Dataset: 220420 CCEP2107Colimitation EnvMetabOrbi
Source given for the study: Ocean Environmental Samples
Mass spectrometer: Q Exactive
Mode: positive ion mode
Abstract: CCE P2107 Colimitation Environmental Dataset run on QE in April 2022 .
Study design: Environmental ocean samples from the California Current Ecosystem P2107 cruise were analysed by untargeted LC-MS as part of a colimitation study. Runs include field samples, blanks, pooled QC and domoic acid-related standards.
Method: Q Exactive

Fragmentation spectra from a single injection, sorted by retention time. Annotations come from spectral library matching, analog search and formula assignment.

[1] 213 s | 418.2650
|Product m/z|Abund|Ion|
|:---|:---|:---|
|87.0442|100|C4H7O2+|
|89.0598|83|C4H9O2+|
|133.0860|56||
|131.0703|35|C6H11O3+|
|175.0965|19|C8H15O4+|
|177.1122|13|C8H17O4+|
|103.0754|10|C5H11O2+|
|327.2016|9|C14H31O8+ (C3H9NO2 lost)|
|207.1226|9|C9H19O5+|
|195.1228|8|C8H19O5+|
|283.1754|8|C12H27O7+ (C5H13NO3 lost)|
|239.1491|8|C10H23O6+ (C7H17NO4 lost)|
|121.0859|7|C5H13O3+|
|251.1487|4||
Call: C17H40NO10+; most likely C17H36O10 as [M+NH4]+. No structure assigned.

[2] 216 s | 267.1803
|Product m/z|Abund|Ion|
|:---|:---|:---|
|89.0598|100|C4H9O2+ (C8H18O4 lost)|
|99.0806|66|C6H11O+ (C6H16O5 lost)|
|133.0860|55||
|143.1068|50|C8H15O2+ (C4H12O4 lost)|
|81.0701|33|C6H9+ (C6H18O6 lost)|
|87.0443|29|C4H7O2+ (C8H20O4 lost)|
|267.1806|22|C12H27O6+ (precursor)|
|103.0754|11|C5H11O2+ (C7H16O4 lost)|
|75.0443|10|C3H7O2+ (C9H20O4 lost)|
|187.1328|9|C10H19O3+ (C2H8O3 lost)|
|107.0704|9|C4H11O3+ (C8H16O3 lost)|
|83.0858|8|C6H11+ (C6H16O6 lost)|
|161.1171|7|C8H17O3+ (C4H10O3 lost)|
|195.1232|7|C8H19O5+ (C4H8O lost)|
Call: C12H27O6+; most likely C12H26O6 as [M+H]+. No structure assigned. Likely class: Organooxygen compounds.
Ranked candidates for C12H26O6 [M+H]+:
0.09 CCC(CO)(COCCO)COCCOCCO (in silico)
0.03 2-[2,2-bis(2-hydroxyethoxymethyl)butoxy]ethanol, CCC(COCCO)(COCCO)COCCO
0.88 other

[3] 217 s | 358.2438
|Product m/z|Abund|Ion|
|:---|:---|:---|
|89.0598|100|C4H9O2+|
|133.0860|63||
|283.1754|26|C12H27O7+ (C3H9NO lost)|
|341.2178|23|C15H33O8+ (NH3 lost)|
|177.1123|18|C8H17O4+ (C7H19NO4 lost)|
|87.0442|7|C4H7O2+|
|239.1491|5|C10H23O6+ (C5H13NO2 lost)|
|103.0755|3||
|195.1229|3||
|341.2623|3||
|147.1016|3||
|323.2526|2||
Call: C15H36NO8+; most likely C15H32O8 as [M+NH4]+. No structure assigned. Likely class: Organooxygen compounds.
Ranked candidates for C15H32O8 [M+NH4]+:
0.30 COCCOCCOCCOCCOCCOCCOCCO
0.19 OCCCOCCOCCOCCOCCOCCOCCO
0.17 CC(O)COCCOCCOCCOCCOCCOCCO
0.03 CC(CO)OCCOCCOCCOCCOCCOCCO (in silico)
0.31 other

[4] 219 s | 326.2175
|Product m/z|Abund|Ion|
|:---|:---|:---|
|89.0598|100|C4H9O2+|
|133.0860|93||
|115.0755|76|C6H11O2+|
|239.1490|54|C10H23O6+ (C4H9NO lost)|
|101.0599|37|C5H9O2+|
|87.0442|36|C4H7O2+|
|114.0915|30||
|159.0654|19|C7H11O4+ (C7H21NO3 lost)|
|97.0648|19|C6H9O+|
|263.1491|19|C12H23O6+ (C2H9NO lost)|
|195.1228|17|C8H19O5+ (C6H13NO2 lost)|
|99.0442|13|C5H7O2+|
|177.1129|11|C8H17O4+ (C6H15NO3 lost)|
|151.0971|11|C6H15O4+ (C8H17NO3 lost)|
Call: Ion formula C14H32NO7+; adduct and structure open.

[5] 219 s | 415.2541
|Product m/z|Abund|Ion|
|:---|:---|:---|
|89.0598|100|C4H9O2+|
|133.0860|58||
|177.1123|11|C8H17O4+|
|87.0443|6|C4H7O2+|
|415.2533|3|C18H39O10+ (precursor)|
Call: C18H38O10, [M+H]+: Nonaethylene glycol or an isomer (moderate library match). C(COCCO)OCCOCCOCCOCCOCCOCCOCCO. Belongs to Organooxygen compounds.

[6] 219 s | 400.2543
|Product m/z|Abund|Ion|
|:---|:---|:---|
|101.0599|100|C5H9O2+|
|89.0598|45|C4H9O2+|
|87.0443|31|C4H7O2+|
|133.0860|31||
|145.0497|20|C6H9O4+|
|83.0494|15|C5H7O+|
|283.1752|12|C12H27O7+ (C5H11NO2 lost)|
|99.0443|10|C5H7O2+|
|177.1125|9|C8H17O4+|
|211.1520|7||
|239.1490|7|C10H23O6+ (C7H15NO3 lost)|
|233.1017|6||
|131.0703|5|C6H11O3+|
|175.0965|5|C8H15O4+|
Call: C17H38NO9+; most likely C17H34O9 as [M+NH4]+. No structure assigned.

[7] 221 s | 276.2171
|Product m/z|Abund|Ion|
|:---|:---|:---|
|276.2173|100|C14H30NO4+ (precursor)|
|106.0864|20|C4H12NO2+ (C10H18O2 lost)|
|88.0758|10|C4H10NO+ (C10H20O3 lost)|
|258.2066|9|C14H28NO3+ (H2O lost)|
|135.1170|2|C10H15+ (C4H15NO4 lost)|
|97.0649|1|C6H9O+ (C8H21NO3 lost)|
|107.0856|1|C8H11+ (C6H19NO4 lost)|
|93.0700|1|C7H9+ (C7H21NO4 lost)|
|111.0806|1|C7H11O+ (C7H19NO3 lost)|
|153.1274|1||
|223.0971|1||
|95.0856|1|C7H11+ (C7H19NO4 lost)|
|81.0701|1|C6H9+ (C8H21NO4 lost)|
|83.0857|1||
Call: C14H30NO4+; most likely C14H29NO4 as [M+H]+. No structure assigned. Likely class: Fatty Acyls.

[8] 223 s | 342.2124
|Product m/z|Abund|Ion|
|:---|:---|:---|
|87.0442|100|C4H7O2+|
|175.0966|32|C8H15O4+ (C6H17NO4 lost)|
|89.0598|21|C4H9O2+|
|133.0859|13||
|117.0547|11|C5H9O3+|
|131.0704|11|C6H11O3+|
|263.1490|10|C12H23O6+ (C2H9NO2 lost)|
|131.0340|9|C5H7O4+|
|127.0755|8|C7H11O2+|
|103.0391|7|C4H7O3+|
|239.1494|7|C10H23O6+ (C4H9NO2 lost)|
|157.0858|5|C8H13O3+ (C6H19NO5 lost)|
|103.0756|4||
|113.0598|4||
Call: C14H32NO8+; most likely C14H28O8 as [M+NH4]+. No structure assigned.
Ranked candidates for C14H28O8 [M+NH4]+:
0.20 formylmethyl hexaethylene glycol, O=CCOCCOCCOCCOCCOCCOCCO
0.04 O=C(O)CCCOCCOCCOCCOCCOCCO (in silico)
0.04 1,4,7,10,13,16-hexaoxacycloicosane-18,19-diol, OC1COCCOCCOCCOCCOCCOCC1O
0.72 other

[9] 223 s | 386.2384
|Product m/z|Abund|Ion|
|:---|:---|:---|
|87.0442|100|C4H7O2+|
|89.0598|47|C4H9O2+|
|283.1753|41|C12H27O7+ (C4H9NO2 lost)|
|131.0704|33|C6H11O3+|
|133.0860|31||
|175.0966|26|C8H15O4+|
|177.1122|9|C8H17O4+|
|263.1490|6||
|239.1493|6|C10H23O6+ (C6H13NO3 lost)|
|148.0969|5||
|386.2350|4|C16H36NO9+ (precursor)|
|113.0599|4||
|103.0754|3||
|219.1228|3||
Call: C16H36NO9+; most likely C16H32O9 as [M+NH4]+. No structure assigned.
Ranked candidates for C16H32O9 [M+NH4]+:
0.13 COC(=O)CCOCCOCCOCCOCCOCCOCCO
0.87 other

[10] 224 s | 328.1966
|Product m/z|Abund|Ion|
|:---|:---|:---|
|89.0598|100|C4H9O2+|
|87.0442|56|C4H7O2+|
|133.0860|44||
|311.2066|26||
|175.0966|23|C8H15O4+ (C5H15NO4 lost)|
|103.0755|13|C5H11O2+|
|131.0703|13|C6H11O3+ (C7H19NO5 lost)|
|147.1017|13|C7H15O3+ (C6H15NO5 lost)|
|177.1122|10|C8H17O4+ (C5H13NO4 lost)|
|195.1227|7|C8H19O5+ (C5H11NO3 lost)|
|253.1649|7|C11H25O6+ (C2H5NO2 lost)|
|263.1489|6|C12H23O6+ (CH7NO2 lost)|
|117.0548|6|C5H9O3+|
|191.1280|4|C9H19O4+ (C4H11NO4 lost)|
Call: C13H30NO8+; most likely C13H26O8 as [M+NH4]+. No structure assigned.

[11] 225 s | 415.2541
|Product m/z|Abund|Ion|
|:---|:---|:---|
|89.0598|100|C4H9O2+|
|133.0860|62||
|177.1121|12|C8H17O4+|
|87.0442|8|C4H7O2+|
|80.9480|4||
|91.8913|4||
|221.1381|4|C10H21O5+ (C8H18O5 lost)|
|90.9766|3||
|175.0966|2|C8H15O4+|
|160.0611|2||
|405.3263|2||
|118.0343|2||
Call: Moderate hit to Nonaethylene glycol, OCCOCCOCCOCCOCCOCCOCCOCCOCCO; C18H38O10 as [M+H]+. The formula is firmer than the structure. (Organic oxygen compounds > Organooxygen compounds)

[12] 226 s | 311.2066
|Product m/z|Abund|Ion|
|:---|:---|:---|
|89.0599|100|C4H9O2+|
|133.0860|36||
|99.0806|26|C6H11O+|
|311.2074|11|C14H31O7+ (precursor)|
|195.1228|11|C8H19O5+ (C6H12O2 lost)|
|177.1124|10|C8H17O4+ (C6H14O3 lost)|
|87.0442|7|C4H7O2+|
|81.0700|6|C6H9+|
|103.0756|4|C5H11O2+|
|147.1022|4||
|209.1185|3||
|107.0704|3||
|151.0965|3||
|237.1125|3||
Call: Ion formula C14H31O7+; adduct and structure open. Likely class: Organooxygen compounds.

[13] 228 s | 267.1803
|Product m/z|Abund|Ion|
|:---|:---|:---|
|89.0599|100|C4H9O2+ (C8H18O4 lost)|
|117.0912|78|C6H13O2+ (C6H14O4 lost)|
|133.0860|40||
|161.1173|8|C8H17O3+ (C4H10O3 lost)|
|267.1814|7|C12H27O6+ (precursor)|
|85.0398|6||
|177.1125|5|C8H17O4+ (C4H10O2 lost)|
|99.0440|4|C5H7O2+ (C7H20O4 lost)|
|161.0963|4||
|87.0444|4||
|221.1172|3||
|145.1014|3||
|249.1113|3||
|249.1493|3||
Call: C12H27O6+; most likely C12H26O6 as [M+H]+. No structure assigned. Likely class: Organooxygen compounds.
Ranked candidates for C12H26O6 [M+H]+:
0.35 3,6,9,12,15-Pentaoxaheptadecan-1-ol, CCOCCOCCOCCOCCOCCO
0.65 other

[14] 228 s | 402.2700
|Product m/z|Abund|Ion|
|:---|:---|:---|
|89.0599|100|C4H9O2+|
|133.0861|73||
|177.1124|17|C8H17O4+|
|385.2438|15|C17H37O9+ (NH3 lost)|
|327.2017|15|C14H31O8+ (C3H9NO lost)|
|87.0442|11|C4H7O2+|
|283.1753|4|C12H27O7+ (C5H13NO2 lost)|
|239.1493|4||
|131.0706|4||
|103.0752|3||
|221.1380|3||
|175.0970|2||
|147.1017|2||
Call: C17H40NO9+; most likely C17H36O9 as [M+NH4]+. No structure assigned. Likely class: Organooxygen compounds.
Ranked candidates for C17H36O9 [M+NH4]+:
0.23 COCCOCCOCCOCCOCCOCCOCCOCCO
0.06 OCCOCCOCCOCCCOCCOCCOCCOCCO (in silico)
0.03 OCCOCCOCCCOCCOCCOCCOCCOCCO (in silico)
0.68 other

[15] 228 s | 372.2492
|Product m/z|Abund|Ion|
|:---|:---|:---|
|210.1490|100|C12H20NO2+ (C6H14N2O3 lost)|
|89.0598|62||
|117.0547|52|C5H9O3+|
|133.0860|48||
|337.2128|31|C18H29N2O4+ (H2O + NH3 lost)|
|182.1541|26|C11H20NO+ (C7H14N2O4 lost)|
|87.0442|22|C4H7O2+|
|228.1597|19|C12H22NO3+ (C6H12N2O2 lost)|
|372.2501|16|C18H34N3O5+ (precursor)|
|327.2013|15||
|354.2389|15|C18H32N3O4+ (H2O lost)|
|100.1121|14|C6H14N+|
|128.0706|14|C6H10NO2+|
|355.2309|14||
Call: C18H34N3O5+; most likely C18H33N3O5 as [M+H]+. No structure assigned. Likely class: Fatty Acyls.
Ranked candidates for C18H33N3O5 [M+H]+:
0.12 NC(=O)CCCCC(=O)NCCCCCCNC(=O)CCCCC(=O)O (in silico)
0.88 other

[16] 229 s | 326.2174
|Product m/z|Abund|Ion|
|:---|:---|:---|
|89.0599|100|C4H9O2+|
|133.0860|71||
|326.2176|52|C14H32NO7+ (precursor)|
|115.0755|16|C6H11O2+|
|87.0442|13|C4H7O2+|
|177.1123|10|C8H17O4+ (C6H15NO3 lost)|
|309.1876|6||
|221.1383|4|C10H21O5+ (C4H11NO2 lost)|
|131.0702|3||
|182.1176|3||
|127.0754|2||
Call: C14H32NO7+; most likely C14H28O7 as [M+NH4]+. No structure assigned.
Ranked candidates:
0.45 21-Crown-7, C1COCCOCCOCCOCCOCCOCCO1 as [M+NH4]+
0.12 C=COCCOCCOCCOCCOCCOCCO as [M+NH4]+
0.07 2-methyl-1,3,6,9,12,15,18-heptaoxacycloicosane, CC1OCCOCCOCCOCCOCCOCCO1 as [M+NH4]+
0.03 NCCOCCOCCOCCOCCOCCOCCO as [M+H]+
0.33 other

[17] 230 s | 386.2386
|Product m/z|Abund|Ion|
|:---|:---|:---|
|89.0599|100|C4H9O2+|
|283.1755|95|C12H27O7+ (C4H9NO2 lost)|
|87.0443|73|C4H7O2+|
|133.0861|69||
|131.0704|21|C6H11O3+|
|177.1124|19|C8H17O4+|
|219.1231|9||
|239.1491|5|C10H23O6+ (C6H13NO3 lost)|
|113.0599|5|C6H9O2+|
|175.0967|4|C8H15O4+|
|195.1228|4|C8H19O5+ (C8H17NO4 lost)|
|307.1755|4||
|103.0754|3||
|117.0912|2||
Call: C16H36NO9+; most likely C16H32O9 as [M+NH4]+. No structure assigned.
Ranked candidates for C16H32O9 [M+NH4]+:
0.14 COC(=O)CCOCCOCCOCCOCCOCCOCCO
0.86 other

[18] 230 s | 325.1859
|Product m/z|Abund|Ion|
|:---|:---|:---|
|87.0443|100|C4H7O2+|
|127.0755|50|C7H11O2+ (C7H18O6 lost)|
|89.0599|20|C4H9O2+|
|133.0862|11||
|157.0861|10|C8H13O3+ (C6H16O5 lost)|
|263.1492|5|C12H23O6+ (C2H6O2 lost)|
|307.1761|4|C14H27O7+ (H2O lost)|
|85.0652|4||
|129.0908|4||
|175.0965|3||
|103.0392|2||
Call: C14H29O8+; most likely C14H28O8 as [M+H]+. No structure assigned.

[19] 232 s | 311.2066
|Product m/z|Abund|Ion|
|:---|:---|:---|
|89.0599|100|C4H9O2+|
|133.0860|46||
|103.0755|15|C5H11O2+|
|99.0441|14|C5H7O2+|
|147.1016|14|C7H15O3+ (C7H16O4 lost)|
|209.1170|8|C12H17O3+ (C2H14O4 lost)|
|177.1125|8|C8H17O4+ (C6H14O3 lost)|
|237.1126|7||
|296.0907|7||
|195.1230|5|C8H19O5+ (C6H12O2 lost)|
|101.0597|5|C5H9O2+|
|100.0475|5||
|210.0668|5||
|87.0443|4|C4H7O2+|
Call: C14H31O7+; most likely C14H30O7 as [M+H]+. No structure assigned. Likely class: Organooxygen compounds.
Ranked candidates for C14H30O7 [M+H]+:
0.08 CC(O)COC(C)COCCOCCOCCOCCO (in silico)
0.07 CC(CO)OCC(C)OCCOCCOCCOCCO (in silico)
0.03 CC(O)COCCOCCOCCOCCOCC(C)O (in silico)
0.82 other

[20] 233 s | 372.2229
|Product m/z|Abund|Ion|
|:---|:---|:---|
|89.0598|100|C4H9O2+|
|87.0442|81|C4H7O2+|
|133.0860|74||
|117.0547|31|C5H9O3+|
|131.0704|29|C6H11O3+|
|327.2014|23|C14H31O8+ (CH3NO lost)|
|177.1122|16|C8H17O4+ (C7H17NO5 lost)|
|219.1229|12||
|175.0966|12|C8H15O4+ (C7H19NO5 lost)|
|355.1963|9|C15H31O9+ (NH3 lost)|
|103.0754|8|C5H11O2+|
|307.1753|7|C14H27O7+ (CH7NO2 lost)|
|295.1753|5|C13H27O7+ (C2H7NO2 lost)|
|161.0810|4||
Call: C15H34NO9+; most likely C15H30O9 as [M+NH4]+. No structure assigned.
Ranked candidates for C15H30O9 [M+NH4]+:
0.12 O=C(O)CCOCCOCCOCCOCCOCCOCCO
0.05 CC(=O)OCCOCCOCCOCCOCCOCCOCO (in silico)
0.04 CC(=O)OCOCCOCCOCCOCCOCCOCCO (in silico)
0.79 other

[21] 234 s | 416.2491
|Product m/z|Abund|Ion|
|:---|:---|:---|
|89.0599|100|C4H9O2+|
|117.0547|81|C5H9O3+|
|133.0861|71||
|327.2012|26|C14H31O8+ (C3H7NO2 lost)|
|87.0442|20|C4H7O2+|
|177.1124|18|C8H17O4+|
|103.0390|18|C4H7O3+|
|399.2224|11|C17H35O10+ (NH3 lost)|
|99.0440|8|C5H7O2+|
|131.0704|7|C6H11O3+|
|239.1495|6|C10H23O6+ (C7H15NO4 lost)|
|283.1745|5|C12H27O7+ (C5H11NO3 lost)|
|129.0551|4|C6H9O3+|
|113.0598|4|C6H9O2+|
Call: C17H38NO10+; most likely C17H34O10 as [M+NH4]+. No structure assigned.
Ranked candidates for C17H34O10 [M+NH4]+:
0.21 COC(=O)COCCOCCOCCOCCOCCOCCOCCO
0.10 O=COCCOCCOCCOCCOCCOCCOCCOCCO (in silico)
0.05 O=C(O)CCOCCOCCOCCOCCOCCOCCOCCO
0.64 other

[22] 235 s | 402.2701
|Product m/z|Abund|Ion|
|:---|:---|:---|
|89.0599|100|C4H9O2+|
|133.0860|70||
|177.1124|18|C8H17O4+|
|385.2437|15|C17H37O9+ (NH3 lost)|
|87.0442|10|C4H7O2+|
|239.1494|4|C10H23O6+ (C7H17NO3 lost)|
|131.0706|4||
|191.1283|3||
|147.1018|3||
|283.1764|3||
|195.1230|3||
|103.0754|3||
|221.1386|2||
|235.1543|2||
Call: C17H40NO9+; most likely C17H36O9 as [M+NH4]+. No structure assigned. Likely class: Organooxygen compounds.
Ranked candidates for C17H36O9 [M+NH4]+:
0.23 COCCOCCOCCOCCOCCOCCOCCOCCO
0.06 OCCOCCOCCOCCCOCCOCCOCCOCCO (in silico)
0.03 OCCOCCOCCCOCCOCCOCCOCCOCCO (in silico)
0.68 other

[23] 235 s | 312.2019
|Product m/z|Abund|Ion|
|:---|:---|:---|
|87.0442|100|C4H7O2+|
|89.0598|19|C4H9O2+|
|131.0704|19|C6H11O3+ (C7H19NO4 lost)|
|175.0966|14||
|219.1229|14|C10H19O5+ (C3H11NO2 lost)|
|312.2038|10|C13H30NO7+ (precursor)|
|101.0598|9|C5H9O2+|
|133.0858|8||
|195.1225|5|C8H19O5+ (C5H11NO2 lost)|
|237.1340|3||
|263.1500|3||
|280.1768|2||
|83.0494|2||
Call: C13H30NO7+; most likely C13H26O7 as [M+NH4]+. No structure assigned. Likely class: Organooxygen compounds.
Ranked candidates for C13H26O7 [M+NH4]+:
0.18 COCCOCCOCCOCCOCCOC(C)=O
0.07 2-methoxy-1,4,7,10,13,16-hexaoxacyclooctadecane, COC1COCCOCCOCCOCCOCCO1
0.03 COCCOCCOCCOCCOCCOCC=O
0.72 other

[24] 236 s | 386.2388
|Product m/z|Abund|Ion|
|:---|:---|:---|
|87.0442|100|C4H7O2+|
|89.0598|39|C4H9O2+|
|131.0704|31|C6H11O3+|
|133.0860|24||
|283.1754|16|C12H27O7+ (C4H9NO2 lost)|
|219.1230|14||
|113.0598|8|C6H9O2+|
|307.1753|7|C14H27O7+ (C2H9NO2 lost)|
|175.0968|7|C8H15O4+|
|177.1123|6|C8H17O4+|
|117.0911|3||
|95.0491|3||
|117.0546|3||
|103.0389|2||
Call: C16H36NO9+; most likely C16H32O9 as [M+NH4]+. No structure assigned.
Ranked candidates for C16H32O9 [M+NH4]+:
0.13 COC(=O)CCOCCOCCOCCOCCOCCOCCO
0.87 other

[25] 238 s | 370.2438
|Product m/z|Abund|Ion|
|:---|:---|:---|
|89.0598|100|C4H9O2+|
|87.0442|76|C4H7O2+|
|133.0860|70||
|159.0653|62|C7H11O4+|
|115.0755|56|C6H11O2+|
|101.0598|27|C5H9O2+|
|283.1754|26|C12H27O7+ (C4H9NO lost)|
|99.0441|24|C5H7O2+|
|177.1123|21|C8H17O4+ (C8H19NO4 lost)|
|239.1490|20|C10H23O6+ (C6H13NO2 lost)|
|97.0650|19|C6H9O+|
|307.1754|18|C14H27O7+ (C2H9NO lost)|
|335.1742|15||
|157.0861|11|C8H13O3+|
Call: C16H36NO8+; most likely C16H32O8 as [M+NH4]+. No structure assigned.

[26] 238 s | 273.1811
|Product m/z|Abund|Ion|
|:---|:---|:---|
|256.1545|100|C13H22NO4+ (NH3 lost)|
|114.0914|97|C6H12NO+ (C7H13NO3 lost)|
|224.1284|86|C12H18NO3+ (CH7NO lost)|
|96.0809|55|C6H10N+ (C7H15NO4 lost)|
|206.1178|53|C12H16NO2+ (CH9NO2 lost)|
|129.0911|43|C7H13O2+ (C6H12N2O2 lost)|
|228.1597|41|C12H22NO3+ (CH3NO lost)|
|273.1811|23|C13H25N2O4+ (precursor)|
|128.0707|20|C6H10NO2+ (C7H15NO2 lost)|
|178.1228|15|C11H16NO+ (C2H9NO3 lost)|
|146.1177|15|C7H16NO2+ (C6H9NO2 lost)|
|100.0758|10|C5H10NO+ (C8H15NO3 lost)|
|180.1385|9|C11H18NO+ (C2H7NO3 lost)|
|111.0442|8|C6H7O2+ (C7H18N2O2 lost)|
Call: C13H25N2O4+; most likely C13H24N2O4 as [M+H]+. No structure assigned. Likely class: Fatty Acyls.
Ranked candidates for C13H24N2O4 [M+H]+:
0.19 COC(=O)CCCCCNC(=O)CCCCC(N)=O (in silico)
0.81 other

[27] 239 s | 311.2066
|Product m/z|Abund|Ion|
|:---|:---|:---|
|89.0599|100|C4H9O2+|
|133.0860|78||
|99.0806|75|C6H11O+|
|143.1068|56|C8H15O2+ (C6H16O5 lost)|
|81.0701|35|C6H9+|
|311.2076|30|C14H31O7+ (precursor)|
|87.0442|28|C4H7O2+|
|151.0967|23|C6H15O4+ (C8H16O3 lost)|
|293.1969|11|C14H29O6+ (H2O lost)|
|187.1329|10||
|107.0704|9|C4H11O3+|
|83.0857|8|C6H11+|
|161.1174|7|C8H17O3+ (C6H14O4 lost)|
|99.0442|6|C5H7O2+|
Call: C14H31O7+; most likely C14H30O7 as [M+H]+. No structure assigned.

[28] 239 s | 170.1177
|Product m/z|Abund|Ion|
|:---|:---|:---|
|97.1013|100|C7H13+ (C2H3NO2 lost)|
|107.0856|96|C8H11+ (CH5NO2 lost)|
|125.0962|93|C8H13O+ (CH3NO lost)|
|170.1177|67|C9H16NO2+ (precursor)|
|83.0857|52|C6H11+ (C3H5NO2 lost)|
|124.1122|47|C8H14N+ (CH2O2 lost)|
|135.0805|43|C9H11O+ (H2O + NH3 lost)|
|79.0545|39|C6H7+ (C3H9NO2 lost)|
|142.1228|35|C8H16NO+ (CO lost)|
|93.0700|19|C7H9+ (C2H7NO2 lost)|
|153.0912|19|C9H13O2+ (NH3 lost)|
|152.1070|18|C9H14NO+ (H2O lost)|
|81.0701|14|C6H9+ (C3H7NO2 lost)|
|86.0602|12|C4H8NO+ (C5H8O lost)|
Call: Ion formula C9H16NO2+; adduct and structure open.

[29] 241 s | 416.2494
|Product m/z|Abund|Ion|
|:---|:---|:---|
|89.0598|100|C4H9O2+|
|133.0860|76||
|371.2282|23|C16H35O9+ (CH3NO lost)|
|177.1124|22|C8H17O4+|
|87.0442|21|C4H7O2+|
|399.2241|8|C17H35O10+ (NH3 lost)|
|131.0705|8|C6H11O3+|
|205.1075|8|C9H17O5+|
|103.0390|6|C4H7O3+|
|175.0962|5|C8H15O4+|
|239.1494|4|C10H23O6+ (C7H15NO4 lost)|
|221.1389|4||
|283.1766|4||
|327.2004|3||
Call: C17H38NO10+; most likely C17H34O10 as [M+NH4]+. No structure assigned.
Ranked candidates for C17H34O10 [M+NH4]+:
0.20 O=COCCOCCOCCOCCOCCOCCOCCOCCO (in silico)
0.80 other

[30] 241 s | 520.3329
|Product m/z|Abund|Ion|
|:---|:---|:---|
|89.0598|100|C4H9O2+ (piece *CCOCCO)|
|133.0860|69||
|177.1123|17|C8H17O4+ (piece *CCOCCOCCOCCO)|
|503.3065|11|C22H47O12+ (NH3 lost)|
|87.0442|9|C4H7O2+|
|131.0703|3|C6H11O3+|
|221.1386|3|C10H21O5+ (piece *CCOCCOCCOCCOCCO)|
Call: Neutral formula C22H46O12 ([M+NH4]+); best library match undecaethylene glycol, SMILES OCCOCCOCCOCCOCCOCCOCCOCCOCCOCCOCCO.

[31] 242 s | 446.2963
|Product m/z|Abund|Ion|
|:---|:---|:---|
|89.0598|100|C4H9O2+|
|133.0860|68||
|177.1124|16|C8H17O4+|
|87.0443|11|C4H7O2+|
|371.2278|11|C16H35O9+ (C3H9NO lost)|
|429.2703|8|C19H41O10+ (NH3 lost)|
|131.0705|4|C6H11O3+|
|283.1759|3||
|221.1390|3||
|327.2021|3||
|175.0966|2||
|239.1493|2||
Call: C19H44NO10+; most likely C19H40O10 as [M+NH4]+. No structure assigned. Likely class: Organooxygen compounds.
Ranked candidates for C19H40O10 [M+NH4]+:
0.27 CC(O)COCCOCCOCCOCCOCCOCCOCCOCCO
0.09 CC(CO)OCCOCCOCCOCCOCCOCCOCCOCCO (in silico)
0.07 nonaethylene glycol monomethyl ether, COCCOCCOCCOCCOCCOCCOCCOCCOCCO
0.04 OCCCOCCOCCOCCOCCOCCOCCOCCOCCO (in silico)
0.53 other

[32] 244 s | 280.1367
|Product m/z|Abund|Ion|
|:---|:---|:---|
|165.0735|100|C10H13S+ (C5H9NO2 lost)|
|86.0602|20|C4H8NO+ (C11H14OS lost)|
|280.1367|19|C15H22NO2S+ (precursor)|
|117.0699|4||
|177.0734|3||
|137.0421|2||
|262.1260|2||
Call: C15H22NO2S+; most likely C15H21NO2S as [M+H]+. No structure assigned.
Ranked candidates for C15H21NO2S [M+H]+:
0.15 2-Methyl-4'-(methylthio)-2-morpholinopropiophenone, CSc1ccc(C(=O)C(C)(C)N2CCOCC2)cc1
0.85 other

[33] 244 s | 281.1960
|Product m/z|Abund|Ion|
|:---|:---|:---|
|89.0598|100|C4H9O2+ (C9H20O4 lost)|
|166.0768|96||
|103.0755|65|C5H11O2+ (C8H18O4 lost)|
|165.0735|55||
|86.0602|28||
|147.1019|24|C7H15O3+ (C6H14O3 lost)|
|101.0600|10|C5H9O2+ (C8H20O4 lost)|
|117.0914|9|C6H13O2+ (C7H16O4 lost)|
|281.1952|8|C13H29O6+ (precursor)|
|87.0442|8|C4H7O2+ (C9H22O4 lost)|
|263.1286|7||
|87.0634|7||
|107.0703|7|C4H11O3+ (C9H18O3 lost)|
|103.0390|5|C4H7O3+ (C9H22O3 lost)|
Call: C13H29O6+; most likely C13H28O6 as [M+H]+. No structure assigned. Likely class: Organooxygen compounds.
